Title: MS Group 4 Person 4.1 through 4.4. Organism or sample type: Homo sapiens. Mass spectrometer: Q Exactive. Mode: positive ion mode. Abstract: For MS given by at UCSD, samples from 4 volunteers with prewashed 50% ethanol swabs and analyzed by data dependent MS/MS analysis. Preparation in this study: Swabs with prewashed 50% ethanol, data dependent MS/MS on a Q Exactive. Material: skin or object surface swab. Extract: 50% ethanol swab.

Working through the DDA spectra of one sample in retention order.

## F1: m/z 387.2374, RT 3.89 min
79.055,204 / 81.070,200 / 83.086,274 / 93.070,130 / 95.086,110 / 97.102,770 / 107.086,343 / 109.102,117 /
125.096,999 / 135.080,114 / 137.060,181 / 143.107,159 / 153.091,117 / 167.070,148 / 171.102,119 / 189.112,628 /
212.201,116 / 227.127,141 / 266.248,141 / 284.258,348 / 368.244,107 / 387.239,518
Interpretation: Ion formula C20H35O7+; adduct and structure open.
Peaks: 79.055 = C6H7+ | 81.070 = C6H9+ | 83.086 = C6H11+ | 93.070 = C7H9+ | 95.086 = C7H11+ | 97.102 = C7H13+ | 107.086 = C8H11+ | 109.102 = C8H13+ | 125.096 = C8H13O+ | 135.080 = C9H11O+ | 137.060 = C8H9O2+ | 143.107 = C8H15O2+ | 153.091 = C9H13O2+ | 167.070 = C9H11O3+ | 171.102 = C9H15O3+ | 189.112 = C9H17O4+ (loss of C11H18O3) | 227.127 = C12H19O4+ (loss of C8H16O3) | 387.239 = precursor

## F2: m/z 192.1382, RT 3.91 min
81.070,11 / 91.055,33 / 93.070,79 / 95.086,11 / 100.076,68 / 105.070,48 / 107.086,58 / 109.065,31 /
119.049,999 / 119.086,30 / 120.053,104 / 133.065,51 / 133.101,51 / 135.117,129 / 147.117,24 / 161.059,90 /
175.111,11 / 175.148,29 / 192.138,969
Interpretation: Ion formula C12H18NO+; adduct and structure open.
Peaks: 93.070 = C7H9+ (loss of C5H9NO) | 100.076 = C5H10NO+ (loss of C7H8) | 105.070 = C8H9+ (loss of C4H9NO) | 107.086 = C8H11+ (loss of C4H7NO) | 119.049 = C8H7O+ (loss of C4H11N) | 133.065 = C9H9O+ (loss of C3H9N) | 133.101 = C10H13+ (loss of C2H5NO) | 135.117 = C10H15+ (loss of C2H3NO) | 192.138 = precursor

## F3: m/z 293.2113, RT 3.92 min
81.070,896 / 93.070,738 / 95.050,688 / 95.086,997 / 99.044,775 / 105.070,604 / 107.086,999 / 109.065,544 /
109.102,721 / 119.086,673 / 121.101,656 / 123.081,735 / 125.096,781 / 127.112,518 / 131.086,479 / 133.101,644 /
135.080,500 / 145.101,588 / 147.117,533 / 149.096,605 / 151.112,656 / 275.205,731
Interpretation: Not annotated.

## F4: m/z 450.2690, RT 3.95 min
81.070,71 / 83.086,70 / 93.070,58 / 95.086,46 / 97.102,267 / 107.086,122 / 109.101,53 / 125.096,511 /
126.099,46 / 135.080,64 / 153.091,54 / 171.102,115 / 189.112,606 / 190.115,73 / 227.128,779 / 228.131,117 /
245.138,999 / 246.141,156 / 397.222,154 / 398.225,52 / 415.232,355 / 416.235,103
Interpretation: Best ion formula, uncertain: C21H40NO9+.
Peaks: 81.070 = C6H9+ | 83.086 = C6H11+ | 93.070 = C7H9+ | 95.086 = C7H11+ | 97.102 = C7H13+ | 107.086 = C8H11+ | 109.101 = C8H13+ | 125.096 = C8H13O+ | 135.080 = C9H11O+ | 153.091 = C9H13O2+ | 171.102 = C9H15O3+ | 189.112 = C9H17O4+ | 227.128 = C12H19O4+ | 245.138 = C12H21O5+ | 397.222 = C21H33O7+ (loss of 2 H2O + NH3) | 415.232 = C21H35O8+ (loss of H2O + NH3)

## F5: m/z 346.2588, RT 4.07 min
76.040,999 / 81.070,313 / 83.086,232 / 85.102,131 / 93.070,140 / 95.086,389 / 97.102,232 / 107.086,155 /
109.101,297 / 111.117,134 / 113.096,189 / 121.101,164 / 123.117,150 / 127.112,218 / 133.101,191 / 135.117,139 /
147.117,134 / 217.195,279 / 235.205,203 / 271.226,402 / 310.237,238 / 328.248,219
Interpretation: Likely formula C18H35NO5 ([M+H]+, ion C18H36NO5+).
Peaks: 76.040 = C2H6NO2+ | 81.070 = C6H9+ | 83.086 = C6H11+ | 85.102 = C6H13+ | 93.070 = C7H9+ | 95.086 = C7H11+ | 97.102 = C7H13+ | 107.086 = C8H11+ | 109.101 = C8H13+ | 111.117 = C8H15+ | 113.096 = C7H13O+ | 121.101 = C9H13+ | 123.117 = C9H15+ | 127.112 = C8H15O+ | 133.101 = C10H13+ | 135.117 = C10H15+ | 147.117 = C11H15+ (loss of C7H21NO5) | 217.195 = C16H25+ (loss of C2H11NO5) | 235.205 = C16H27O+ (loss of C2H9NO4) | 271.226 = C16H31O3+ (loss of C2H5NO2) | 310.237 = C18H32NO3+ (loss of 2 H2O) | 328.248 = C18H34NO4+ (loss of H2O)

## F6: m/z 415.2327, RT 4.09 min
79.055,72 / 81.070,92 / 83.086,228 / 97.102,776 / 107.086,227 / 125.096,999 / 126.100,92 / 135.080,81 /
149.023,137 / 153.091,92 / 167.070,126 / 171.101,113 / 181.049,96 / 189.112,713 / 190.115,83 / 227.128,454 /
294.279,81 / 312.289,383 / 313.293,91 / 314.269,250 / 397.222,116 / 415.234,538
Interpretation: Ion formula C21H35O8+; adduct and structure open.
Peaks: 79.055 = C6H7+ | 81.070 = C6H9+ | 83.086 = C6H11+ | 97.102 = C7H13+ | 107.086 = C8H11+ | 125.096 = C8H13O+ | 135.080 = C9H11O+ | 149.023 = C8H5O3+ | 153.091 = C9H13O2+ | 167.070 = C9H11O3+ | 171.101 = C9H15O3+ | 181.049 = C9H9O4+ | 189.112 = C9H17O4+ | 227.128 = C12H19O4+ (loss of C9H16O4) | 397.222 = C21H33O7+ (loss of H2O) | 415.234 = precursor

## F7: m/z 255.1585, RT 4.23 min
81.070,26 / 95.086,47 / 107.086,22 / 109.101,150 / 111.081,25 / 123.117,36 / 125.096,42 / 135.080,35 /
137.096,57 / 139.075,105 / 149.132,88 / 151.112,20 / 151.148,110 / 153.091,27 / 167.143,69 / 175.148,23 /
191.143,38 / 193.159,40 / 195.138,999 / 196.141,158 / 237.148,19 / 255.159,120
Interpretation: Ion formula C14H23O4+; adduct and structure open.
Peaks: 95.086 = C7H11+ (loss of C7H12O4) | 109.101 = C8H13+ (loss of C6H10O4) | 125.096 = C8H13O+ (loss of C6H10O3) | 137.096 = C9H13O+ (loss of C5H10O3) | 139.075 = C8H11O2+ (loss of C6H12O2) | 149.132 = C11H17+ (loss of C3H6O4) | 151.148 = C11H19+ (loss of C3H4O4) | 167.143 = C11H19O+ (loss of C3H4O3) | 195.138 = C12H19O2+ (loss of C2H4O2) | 255.159 = precursor

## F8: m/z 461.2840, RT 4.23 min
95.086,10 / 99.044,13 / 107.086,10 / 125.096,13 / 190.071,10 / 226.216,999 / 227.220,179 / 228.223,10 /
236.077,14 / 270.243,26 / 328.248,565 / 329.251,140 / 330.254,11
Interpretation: Unassigned.

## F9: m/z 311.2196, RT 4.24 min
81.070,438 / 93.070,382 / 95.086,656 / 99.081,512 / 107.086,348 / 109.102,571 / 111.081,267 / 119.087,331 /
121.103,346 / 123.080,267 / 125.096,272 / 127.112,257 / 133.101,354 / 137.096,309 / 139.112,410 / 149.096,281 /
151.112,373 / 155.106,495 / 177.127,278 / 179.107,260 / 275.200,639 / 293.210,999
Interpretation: Ion formula C18H31O4+; adduct and structure open.
Peaks: 81.070 = C6H9+ | 93.070 = C7H9+ | 95.086 = C7H11+ | 99.081 = C6H11O+ | 107.086 = C8H11+ | 109.102 = C8H13+ | 111.081 = C7H11O+ | 123.080 = C8H11O+ (loss of C10H20O3) | 125.096 = C8H13O+ (loss of C10H18O3) | 127.112 = C8H15O+ (loss of C10H16O3) | 133.101 = C10H13+ (loss of C8H18O4) | 137.096 = C9H13O+ (loss of C9H18O3) | 139.112 = C9H15O+ (loss of C9H16O3) | 149.096 = C10H13O+ (loss of C8H18O3) | 151.112 = C10H15O+ (loss of C8H16O3) | 155.106 = C9H15O2+ (loss of C9H16O2) | 177.127 = C12H17O+ (loss of C6H14O3) | 179.107 = C11H15O2+ (loss of C7H16O2) | 275.200 = C18H27O2+ (loss of 2 H2O) | 293.210 = C18H29O3+ (loss of H2O)

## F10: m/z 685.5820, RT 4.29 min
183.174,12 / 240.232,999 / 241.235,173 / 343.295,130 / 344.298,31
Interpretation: Ion formula C38H77N4O6+; adduct and structure open.
Structure candidates for C19H38N2O3 [2M+H]+, most likely first: 0.30 Lauramidopropyl betaine, CCCCCCCCCCCC(=O)NCCC[N+](C)(C)CC(=O)[O-] | 0.70 other
Peaks: 240.232 = C15H30NO+ | 343.295 = C19H39N2O3+

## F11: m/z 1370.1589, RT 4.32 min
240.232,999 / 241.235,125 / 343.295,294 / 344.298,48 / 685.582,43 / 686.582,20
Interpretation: No confident match or formula.

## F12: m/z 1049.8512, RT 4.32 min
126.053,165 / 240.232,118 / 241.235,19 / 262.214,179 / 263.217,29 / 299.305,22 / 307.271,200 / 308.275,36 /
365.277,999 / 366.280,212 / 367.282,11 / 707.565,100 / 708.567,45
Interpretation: Unassigned.

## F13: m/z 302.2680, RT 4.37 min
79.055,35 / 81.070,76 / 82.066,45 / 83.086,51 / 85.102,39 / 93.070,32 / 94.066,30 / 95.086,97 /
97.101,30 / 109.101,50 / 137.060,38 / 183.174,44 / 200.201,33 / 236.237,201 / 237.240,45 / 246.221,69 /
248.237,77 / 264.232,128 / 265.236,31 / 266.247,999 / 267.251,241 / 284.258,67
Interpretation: Likely formula C17H35NO3 ([M+H]+, ion C17H36NO3+).
Peaks: 81.070 = C6H9+ | 82.066 = C5H8N+ | 83.086 = C6H11+ | 95.086 = C7H11+ | 109.101 = C8H13+ (loss of C9H23NO3) | 183.174 = C12H23O+ (loss of C5H13NO2) | 236.237 = C16H30N+ (loss of CH6O3) | 248.237 = C17H30N+ (loss of 3 H2O) | 266.247 = C17H32NO+ (loss of 2 H2O) | 284.258 = C17H34NO2+ (loss of H2O)

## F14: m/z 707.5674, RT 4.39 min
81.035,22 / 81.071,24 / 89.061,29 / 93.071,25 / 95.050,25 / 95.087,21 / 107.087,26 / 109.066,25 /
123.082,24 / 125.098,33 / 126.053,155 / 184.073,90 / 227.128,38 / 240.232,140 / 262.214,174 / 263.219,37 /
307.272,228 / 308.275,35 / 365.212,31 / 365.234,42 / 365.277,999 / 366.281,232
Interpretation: Ion formula C38H76N4NaO6+; adduct and structure open.
Peaks: 126.053 = C4H9NNaO2+ | 240.232 = C15H30NO+

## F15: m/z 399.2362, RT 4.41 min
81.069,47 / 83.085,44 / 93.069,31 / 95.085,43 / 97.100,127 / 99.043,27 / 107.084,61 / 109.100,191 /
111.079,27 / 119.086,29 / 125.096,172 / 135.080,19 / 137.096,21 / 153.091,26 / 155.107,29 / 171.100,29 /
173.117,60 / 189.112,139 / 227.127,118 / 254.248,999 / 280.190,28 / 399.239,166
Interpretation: No annotation.

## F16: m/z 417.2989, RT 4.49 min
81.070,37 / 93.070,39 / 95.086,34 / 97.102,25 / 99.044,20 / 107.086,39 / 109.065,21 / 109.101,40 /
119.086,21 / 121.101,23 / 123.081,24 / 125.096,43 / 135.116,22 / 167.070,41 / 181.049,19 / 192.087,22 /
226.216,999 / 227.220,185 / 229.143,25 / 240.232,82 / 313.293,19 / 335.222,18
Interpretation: Unassigned.

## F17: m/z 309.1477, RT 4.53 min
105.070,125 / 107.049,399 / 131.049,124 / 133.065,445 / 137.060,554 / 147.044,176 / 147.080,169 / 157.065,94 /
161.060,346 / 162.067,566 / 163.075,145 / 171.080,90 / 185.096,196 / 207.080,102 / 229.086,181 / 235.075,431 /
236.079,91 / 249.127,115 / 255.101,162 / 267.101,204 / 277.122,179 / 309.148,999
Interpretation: Ion formula C20H21O3+; adduct and structure open.
Peaks: 105.070 = C8H9+ | 107.049 = C7H7O+ | 131.049 = C9H7O+ (loss of C11H14O2) | 133.065 = C9H9O+ (loss of C11H12O2) | 137.060 = C8H9O2+ (loss of C12H12O) | 147.044 = C9H7O2+ (loss of C11H14O) | 147.080 = C10H11O+ (loss of C10H10O2) | 157.065 = C11H9O+ (loss of C9H12O2) | 161.060 = C10H9O2+ (loss of C10H12O) | 162.067 = C10H10O2+• | 163.075 = C10H11O2+ (loss of C10H10O) | 171.080 = C12H11O+ (loss of C8H10O2) | 185.096 = C13H13O+ (loss of C7H8O2) | 207.080 = C15H11O+ (loss of C5H10O2) | 229.086 = C14H13O3+ (loss of C6H8) | 235.075 = C16H11O2+ (loss of C4H10O) | 249.127 = C18H17O+ (loss of C2H4O2) | 255.101 = C16H15O3+ (loss of C4H6) | 267.101 = C17H15O3+ (loss of C3H6) | 277.122 = C19H17O2+ (loss of CH4O) | 309.148 = precursor

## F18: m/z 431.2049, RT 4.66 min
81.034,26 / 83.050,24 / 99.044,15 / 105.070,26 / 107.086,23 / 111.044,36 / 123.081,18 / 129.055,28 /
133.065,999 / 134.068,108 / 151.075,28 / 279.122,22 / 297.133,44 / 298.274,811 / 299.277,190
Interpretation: No annotation.

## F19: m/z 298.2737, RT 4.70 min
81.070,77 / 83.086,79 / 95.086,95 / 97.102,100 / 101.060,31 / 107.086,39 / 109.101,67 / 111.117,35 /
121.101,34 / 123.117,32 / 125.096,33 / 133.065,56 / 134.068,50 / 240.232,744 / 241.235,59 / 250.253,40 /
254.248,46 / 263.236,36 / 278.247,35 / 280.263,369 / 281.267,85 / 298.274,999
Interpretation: Ion formula C18H36NO2+; adduct and structure open.
Peaks: 81.070 = C6H9+ | 83.086 = C6H11+ | 95.086 = C7H11+ | 97.102 = C7H13+ | 101.060 = C5H9O2+ (loss of C13H27N) | 107.086 = C8H11+ (loss of C10H25NO2) | 109.101 = C8H13+ (loss of C10H23NO2) | 111.117 = C8H15+ (loss of C10H21NO2) | 121.101 = C9H13+ (loss of C9H23NO2) | 123.117 = C9H15+ (loss of C9H21NO2) | 125.096 = C8H13O+ (loss of C10H23NO) | 240.232 = C15H30NO+ (loss of C3H6O) | 250.253 = C17H32N+ (loss of CH4O2) | 254.248 = C16H32NO+ (loss of C2H4O) | 263.236 = C18H31O+ (loss of H2O + NH3) | 280.263 = C18H34NO+ (loss of H2O) | 298.274 = precursor

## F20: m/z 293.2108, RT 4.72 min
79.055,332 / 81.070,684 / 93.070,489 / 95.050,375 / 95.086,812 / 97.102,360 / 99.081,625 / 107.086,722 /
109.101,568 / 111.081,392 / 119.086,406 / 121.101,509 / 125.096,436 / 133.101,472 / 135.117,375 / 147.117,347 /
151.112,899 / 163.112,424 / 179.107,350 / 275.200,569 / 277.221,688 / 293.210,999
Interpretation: Unassigned.

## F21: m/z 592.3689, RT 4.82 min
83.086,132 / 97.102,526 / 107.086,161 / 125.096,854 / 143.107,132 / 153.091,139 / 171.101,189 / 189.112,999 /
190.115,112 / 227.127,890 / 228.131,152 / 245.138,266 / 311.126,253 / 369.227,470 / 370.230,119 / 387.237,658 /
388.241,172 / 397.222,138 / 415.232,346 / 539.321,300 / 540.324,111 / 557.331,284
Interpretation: Likely formula C29H50O11 ([M+NH4]+, ion C29H54NO11+).
Peaks: 83.086 = C6H11+ | 97.102 = C7H13+ | 107.086 = C8H11+ | 125.096 = C8H13O+ | 143.107 = C8H15O2+ | 153.091 = C9H13O2+ | 171.101 = C9H15O3+ | 189.112 = C9H17O4+ | 227.127 = C12H19O4+ | 245.138 = C12H21O5+ | 369.227 = C20H33O6+ | 387.237 = C20H35O7+ | 415.232 = C21H35O8+ (loss of C8H19NO3) | 539.321 = C29H47O9+ (loss of 2 H2O + NH3) | 557.331 = C29H49O10+ (loss of H2O + NH3)

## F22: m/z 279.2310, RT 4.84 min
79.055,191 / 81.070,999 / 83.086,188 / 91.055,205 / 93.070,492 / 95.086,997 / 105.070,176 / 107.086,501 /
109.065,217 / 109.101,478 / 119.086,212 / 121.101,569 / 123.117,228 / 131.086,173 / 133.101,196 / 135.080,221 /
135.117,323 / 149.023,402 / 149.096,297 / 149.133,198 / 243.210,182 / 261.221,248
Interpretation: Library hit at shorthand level: FA 18:3 | C18H30O2 | [M+H]+.
Peaks: 79.055 = C6H7+ | 81.070 = C6H9+ (loss of C12H22O2) | 83.086 = C6H11+ (loss of C12H20O2) | 91.055 = C7H7+ (loss of C11H24O2) | 93.070 = C7H9+ (loss of C11H22O2) | 95.086 = C7H11+ (loss of C11H20O2) | 105.070 = C8H9+ (loss of C10H22O2) | 107.086 = C8H11+ (loss of C10H20O2) | 109.065 = C7H9O+ (loss of C11H22O) | 109.101 = C8H13+ (loss of C10H18O2) | 119.086 = C9H11+ (loss of C9H20O2) | 121.101 = C9H13+ (loss of C9H18O2) | 123.117 = C9H15+ (loss of C9H16O2) | 131.086 = C10H11+ (loss of C8H20O2) | 133.101 = C10H13+ (loss of C8H18O2) | 135.080 = C9H11O+ (loss of C9H20O) | 135.117 = C10H15+ (loss of C8H16O2) | 149.096 = C10H13O+ (loss of C8H18O) | 149.133 = C11H17+ (loss of C7H14O2) | 243.210 = C18H27+ (loss of 2 H2O) | 261.221 = C18H29O+ (loss of H2O)

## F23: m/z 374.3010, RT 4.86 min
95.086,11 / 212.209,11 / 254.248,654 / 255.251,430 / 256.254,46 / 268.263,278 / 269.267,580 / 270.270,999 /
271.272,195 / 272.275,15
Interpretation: Unknown.

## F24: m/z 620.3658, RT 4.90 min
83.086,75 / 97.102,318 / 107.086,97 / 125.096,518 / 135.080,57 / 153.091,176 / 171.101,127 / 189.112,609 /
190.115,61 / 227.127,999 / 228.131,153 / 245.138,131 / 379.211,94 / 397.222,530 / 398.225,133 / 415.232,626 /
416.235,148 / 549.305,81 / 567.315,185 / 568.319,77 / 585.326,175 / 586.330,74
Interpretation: Best ion formula, uncertain: C30H54NO12+.
Peaks: 83.086 = C6H11+ | 97.102 = C7H13+ | 107.086 = C8H11+ | 125.096 = C8H13O+ | 135.080 = C9H11O+ | 153.091 = C9H13O2+ | 171.101 = C9H15O3+ | 189.112 = C9H17O4+ | 227.127 = C12H19O4+ | 245.138 = C12H21O5+ | 397.222 = C21H33O7+ | 415.232 = C21H35O8+ | 549.305 = C30H45O9+ (loss of H9NO3) | 567.315 = C30H47O10+ (loss of 2 H2O + NH3) | 585.326 = C30H49O11+ (loss of H2O + NH3)

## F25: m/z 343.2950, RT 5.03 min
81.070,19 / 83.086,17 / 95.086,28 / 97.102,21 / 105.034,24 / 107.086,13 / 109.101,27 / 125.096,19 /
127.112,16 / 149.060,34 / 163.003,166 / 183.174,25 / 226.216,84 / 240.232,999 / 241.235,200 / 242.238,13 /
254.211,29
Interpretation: Ion formula C19H39N2O3+; adduct and structure open.
Peaks: 226.216 = C14H28NO+ (loss of C5H11NO2) | 240.232 = C15H30NO+ (loss of C4H9NO2)
